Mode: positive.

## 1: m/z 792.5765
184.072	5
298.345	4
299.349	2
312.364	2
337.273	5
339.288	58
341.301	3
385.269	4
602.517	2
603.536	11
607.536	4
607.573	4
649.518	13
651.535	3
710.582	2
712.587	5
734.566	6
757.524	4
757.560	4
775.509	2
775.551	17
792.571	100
Ion C42H83NO10P+, likely [M+NH4]+ of C42H79O10P; structure open. Class: Glycerophospholipids. (p = 0.94). Retention time: 5.7 min.
Assigned peaks: 792.571 C42H83NO10P+ (precursor); 775.551 C42H80O10P+ loss of NH3; 734.566 C40H81NO8P+ loss of C2H2O2; 649.518 C36H74O7P+; 603.536 C39H71O4+; 385.269 C18H42O6P+; 339.288 C21H39O3+; 337.273 C21H37O3+; 298.345 C20H44N+

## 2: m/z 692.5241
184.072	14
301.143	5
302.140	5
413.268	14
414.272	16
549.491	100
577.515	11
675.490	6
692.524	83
Composition C37H75NO8P+; not identified further. (p = 0.92). Retention time: 5.7 min.
Assigned peaks: 692.524 C37H75NO8P+ (precursor); 413.268 C19H42O7P+; 301.143 C18H21O4+; 184.072 C5H15NO4P+

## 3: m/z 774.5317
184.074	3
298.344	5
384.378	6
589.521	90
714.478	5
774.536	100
Fragments are those of a phosphatidylserine. Mass fits PS 35:2, C41H76NO10P, as [M+H]+. Retention time: 5.7 min.
Assigned peaks: 774.536 C41H77NO10P+ (precursor); 589.521 C38H69O4+

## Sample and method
Organism or sample type: Mus musculus
Study design: Male C57BL6 mice were fed control or high-fat diet, some given streptozotocin, and some switched back from high-fat to control chow (diet reversal). Plasma, sciatic nerve and dorsal root ganglia were collected at 16 or 24 weeks of age to study effects on neuropathy by lipidomics.
Treatment: high-fat diet, diet reversed to control
Time: 24 weeks of age
Strain: C57BL/6
Material: sciatic nerve
Project: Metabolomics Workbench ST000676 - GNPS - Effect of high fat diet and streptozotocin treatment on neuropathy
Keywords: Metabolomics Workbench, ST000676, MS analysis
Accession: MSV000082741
